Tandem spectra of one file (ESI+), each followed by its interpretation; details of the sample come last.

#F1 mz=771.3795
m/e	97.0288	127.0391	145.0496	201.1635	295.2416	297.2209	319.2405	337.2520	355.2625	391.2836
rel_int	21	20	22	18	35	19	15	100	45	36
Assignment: Ion formula C38H59O16+; adduct and structure open. Confidence 0.94. Elutes at 5.4 min.
Annotated peaks: 97.0288 C5H5O2+; 295.2416 C22H31+; 297.2209 C21H29O+; 337.2520 C24H33O+; 355.2625 C24H35O2+; 391.2836 C24H39O4+

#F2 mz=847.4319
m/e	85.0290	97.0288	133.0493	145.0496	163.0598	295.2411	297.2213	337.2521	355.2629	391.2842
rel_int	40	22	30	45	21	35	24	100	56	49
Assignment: Ion C41H67O18+, likely [M+H]+ of C41H66O18; structure open. Confidence 0.97. Elutes at 5.4 min.
Annotated peaks: 85.0290 C4H5O2+; 97.0288 C5H5O2+; 133.0493 C5H9O4+; 163.0598 C6H11O5+; 295.2411 C22H31+; 297.2213 C21H29O+; 337.2521 C24H33O+; 355.2629 C24H35O2+; 391.2842 C24H39O4+

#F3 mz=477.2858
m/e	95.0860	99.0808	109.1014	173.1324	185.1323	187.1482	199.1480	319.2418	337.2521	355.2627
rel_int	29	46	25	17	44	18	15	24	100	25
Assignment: Ion formula C27H41O7+; adduct and structure open. Possibly formed in the source. Confidence 0.90. Elutes at 5.4 min.
Annotated peaks: 95.0860 C7H11+; 99.0808 C6H11O+; 109.1014 C8H13+; 185.1323 C14H17+; 199.1480 C15H19+; 319.2418 C24H31+; 337.2521 C24H33O+; 355.2627 C24H35O2+

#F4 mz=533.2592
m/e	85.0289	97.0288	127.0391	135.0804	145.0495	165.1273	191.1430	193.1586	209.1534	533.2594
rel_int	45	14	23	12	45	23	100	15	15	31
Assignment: Ion formula C25H41O12+; adduct and structure open. Confidence 0.98. Elutes at 5.4 min.
Annotated peaks: 85.0289 C4H5O2+; 97.0288 C5H5O2+; 135.0804 C9H11O+; 165.1273 C11H17O+; 191.1430 C13H19O+; 193.1586 C13H21O+; 209.1534 C13H21O2+; 533.2594 C25H41O12+ precursor

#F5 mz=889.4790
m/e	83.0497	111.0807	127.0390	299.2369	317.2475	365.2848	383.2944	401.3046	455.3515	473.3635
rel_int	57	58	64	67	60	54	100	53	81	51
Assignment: Ion C44H73O18+, likely [M+H]+ of C44H72O18; structure open. Confidence 0.96. Elutes at 5.4 min.
Annotated peaks: 83.0497 C5H7O+; 111.0807 C7H11O+; 299.2369 C21H31O+; 317.2475 C21H33O2+; 365.2848 C26H37O+; 383.2944 C26H39O2+; 401.3046 C26H41O3+; 455.3515 C30H47O3+; 473.3635 C30H49O4+

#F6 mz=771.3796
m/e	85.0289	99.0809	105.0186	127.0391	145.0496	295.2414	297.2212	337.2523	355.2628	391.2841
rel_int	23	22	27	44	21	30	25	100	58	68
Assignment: Ion formula C38H59O16+; adduct and structure open. Confidence 0.94. Elutes at 5.4 min.
Annotated peaks: 85.0289 C4H5O2+; 99.0809 C6H11O+; 105.0186 C3H5O4+; 295.2414 C22H31+; 297.2212 C21H29O+; 337.2523 C24H33O+; 355.2628 C24H35O2+; 391.2841 C24H39O4+

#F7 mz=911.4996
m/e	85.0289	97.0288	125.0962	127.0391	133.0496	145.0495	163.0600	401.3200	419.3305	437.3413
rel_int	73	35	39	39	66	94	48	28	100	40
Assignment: Ion formula C47H75O17+; adduct and structure open. Confidence 0.99. Elutes at 5.4 min.
Annotated peaks: 85.0289 C4H5O2+; 97.0288 C5H5O2+; 125.0962 C8H13O+; 133.0496 C5H9O4+; 163.0600 C6H11O5+; 401.3200 C30H41+; 419.3305 C30H43O+; 437.3413 C30H45O2+

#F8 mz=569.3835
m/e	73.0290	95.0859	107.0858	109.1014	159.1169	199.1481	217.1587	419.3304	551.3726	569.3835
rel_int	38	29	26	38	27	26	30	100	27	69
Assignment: Ion formula C35H53O6+; adduct and structure open. Confidence 1.00. Elutes at 5.4 min.
Annotated peaks: 73.0290 C3H5O2+; 95.0859 C7H11+; 107.0858 C8H11+; 109.1014 C8H13+; 199.1481 C15H19+; 217.1587 C15H21O+; 419.3304 C30H43O+; 551.3726 C35H51O5+ (loss of H2O); 569.3835 C35H53O6+ precursor

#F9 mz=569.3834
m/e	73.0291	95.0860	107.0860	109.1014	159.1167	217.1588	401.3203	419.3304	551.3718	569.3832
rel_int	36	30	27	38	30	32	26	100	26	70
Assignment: Ion formula C35H53O6+; adduct and structure open. Class: Prenol lipids. Confidence 1.00. Elutes at 5.4 min.
Annotated peaks: 73.0291 C3H5O2+; 95.0860 C7H11+; 107.0860 C8H11+; 109.1014 C8H13+; 217.1588 C15H21O+; 401.3203 C30H41+; 419.3304 C30H43O+; 551.3718 C35H51O5+ (loss of H2O); 569.3832 C35H53O6+ precursor

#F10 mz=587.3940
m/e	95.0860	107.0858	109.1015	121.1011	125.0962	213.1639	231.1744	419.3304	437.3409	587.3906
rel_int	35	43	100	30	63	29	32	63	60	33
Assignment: Ion formula C35H55O7+; adduct and structure open. Confidence 1.00. Elutes at 5.4 min.
Annotated peaks: 95.0860 C7H11+; 107.0858 C8H11+; 109.1015 C8H13+; 125.0962 C8H13O+; 213.1639 C16H21+; 231.1744 C16H23O+; 419.3304 C30H43O+; 437.3409 C30H45O2+; 587.3906 C35H55O7+ precursor

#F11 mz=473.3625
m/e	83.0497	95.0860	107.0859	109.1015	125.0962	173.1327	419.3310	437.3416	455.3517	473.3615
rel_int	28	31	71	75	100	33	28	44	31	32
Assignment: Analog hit: Panaxatriol | CC1(C)CCCC(C)(C2CCC3(C)C2C(O)CC2C4(C)CCC(O)C(C)(C)C4C(O)CC23C)O1 | [M+H-H2O]+ | delta +13.9793 | +O -H2. Ion formula C30H49O4+. The link is tentative. Co-elutes with F5, which gives this ion as a fragment: possibly formed in the source. Elutes at 5.4 min.
Annotated peaks: 83.0497 C5H7O+; 95.0860 C7H11+; 107.0859 C8H11+; 109.1015 C8H13+; 419.3310 C30H43O+ (loss of 3 H2O); 437.3416 C30H45O2+ (loss of 2 H2O); 455.3517 C30H47O3+ (loss of H2O); 473.3615 C30H49O4+ precursor

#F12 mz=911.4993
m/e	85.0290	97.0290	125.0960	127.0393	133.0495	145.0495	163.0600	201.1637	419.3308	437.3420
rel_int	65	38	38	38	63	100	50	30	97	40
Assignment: Ion formula C47H75O17+; adduct and structure open. Confidence 0.99. Elutes at 5.4 min.
Annotated peaks: 85.0290 C4H5O2+; 97.0290 C5H5O2+; 125.0960 C8H13O+; 133.0495 C5H9O4+; 163.0600 C6H11O5+; 419.3308 C30H43O+; 437.3420 C30H45O2+

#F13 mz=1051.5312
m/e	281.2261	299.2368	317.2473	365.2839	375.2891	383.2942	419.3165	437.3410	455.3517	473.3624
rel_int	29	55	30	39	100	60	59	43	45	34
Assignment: Ion formula C50H83O23+; adduct and structure open. Class: Steroids and steroid derivatives. Confidence 0.99. Elutes at 5.4 min.
Annotated peaks: 281.2261 C21H29+; 299.2368 C21H31O+; 317.2473 C21H33O2+; 365.2839 C26H37O+; 375.2891 C24H39O3+; 383.2942 C26H39O2+; 419.3165 C26H43O4+; 437.3410 C30H45O2+; 455.3517 C30H47O3+; 473.3624 C30H49O4+

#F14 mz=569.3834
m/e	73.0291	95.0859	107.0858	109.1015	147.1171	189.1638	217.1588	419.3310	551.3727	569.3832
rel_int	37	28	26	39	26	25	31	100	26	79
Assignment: Ion formula C35H53O6+; adduct and structure open. Confidence 1.00. Elutes at 5.4 min.
Annotated peaks: 73.0291 C3H5O2+; 95.0859 C7H11+; 107.0858 C8H11+; 109.1015 C8H13+; 189.1638 C14H21+; 217.1588 C15H21O+; 419.3310 C30H43O+; 551.3727 C35H51O5+ (loss of H2O); 569.3832 C35H53O6+ precursor

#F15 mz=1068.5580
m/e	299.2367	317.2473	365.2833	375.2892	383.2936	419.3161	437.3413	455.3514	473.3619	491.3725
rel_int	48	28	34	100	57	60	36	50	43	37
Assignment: Ion C50H86NO23+, likely [M+NH4]+ of C50H82O23; structure open. Confidence 0.98. Elutes at 5.4 min.
Annotated peaks: 299.2367 C21H31O+; 317.2473 C21H33O2+; 365.2833 C26H37O+; 375.2892 C24H39O3+; 383.2936 C26H39O2+; 419.3161 C26H43O4+; 437.3413 C30H45O2+; 455.3514 C30H47O3+; 473.3619 C30H49O4+; 491.3725 C30H51O5+

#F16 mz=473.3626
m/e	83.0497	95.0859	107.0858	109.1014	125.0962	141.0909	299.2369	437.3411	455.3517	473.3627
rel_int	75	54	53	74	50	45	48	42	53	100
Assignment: Ion formula C30H49O4+; adduct and structure open. Confidence 1.00. Elutes at 5.4 min.
Annotated peaks: 83.0497 C5H7O+; 95.0859 C7H11+; 107.0858 C8H11+; 109.1014 C8H13+; 125.0962 C8H13O+; 141.0909 C8H13O2+; 299.2369 C21H31O+; 437.3411 C30H45O2+ (loss of 2 H2O); 455.3517 C30H47O3+ (loss of H2O); 473.3627 C30H49O4+ precursor

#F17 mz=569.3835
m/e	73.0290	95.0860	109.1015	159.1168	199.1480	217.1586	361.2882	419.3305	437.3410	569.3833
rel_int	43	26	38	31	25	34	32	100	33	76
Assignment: Ion formula C35H53O6+; adduct and structure open. Confidence 1.00. Elutes at 5.4 min.
Annotated peaks: 73.0290 C3H5O2+; 95.0860 C7H11+; 109.1015 C8H13+; 199.1480 C15H19+; 217.1586 C15H21O+; 361.2882 C27H37+; 419.3305 C30H43O+; 437.3410 C30H45O2+; 569.3833 C35H53O6+ precursor

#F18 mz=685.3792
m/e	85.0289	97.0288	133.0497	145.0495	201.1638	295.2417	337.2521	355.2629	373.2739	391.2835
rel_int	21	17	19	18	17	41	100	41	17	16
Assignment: Ion C35H57O13+, likely [M+H]+ of C35H56O13; structure open. Class: Steroids and steroid derivatives. Confidence 0.98. Elutes at 5.5 min.
Annotated peaks: 85.0289 C4H5O2+; 97.0288 C5H5O2+; 133.0497 C5H9O4+; 295.2417 C22H31+; 337.2521 C24H33O+; 355.2629 C24H35O2+; 373.2739 C24H37O3+; 391.2835 C24H39O4+

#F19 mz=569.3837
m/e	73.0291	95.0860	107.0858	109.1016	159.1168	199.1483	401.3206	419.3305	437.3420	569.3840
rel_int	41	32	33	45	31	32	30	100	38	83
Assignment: Ion formula C35H53O6+; adduct and structure open. Confidence 1.00. Elutes at 5.5 min.
Annotated peaks: 73.0291 C3H5O2+; 95.0860 C7H11+; 107.0858 C8H11+; 109.1016 C8H13+; 199.1483 C15H19+; 401.3206 C30H41+; 419.3305 C30H43O+; 437.3420 C30H45O2+; 569.3840 C35H53O6+ precursor

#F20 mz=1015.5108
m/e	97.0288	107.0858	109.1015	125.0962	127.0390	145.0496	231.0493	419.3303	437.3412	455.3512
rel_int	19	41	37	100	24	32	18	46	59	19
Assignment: Ion formula C50H79O21+; adduct and structure open. Confidence 0.97. Elutes at 5.5 min.
Annotated peaks: 97.0288 C5H5O2+; 107.0858 C8H11+; 109.1015 C8H13+; 125.0962 C8H13O+; 231.0493 C9H11O7+; 419.3303 C30H43O+; 437.3412 C30H45O2+; 455.3512 C30H47O3+

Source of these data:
Organism: Thalictrum dioicum
Mass spectrometer: Orbitrap Fusion
Setting: botanical garden, adult live plants
Material: leaf
Project: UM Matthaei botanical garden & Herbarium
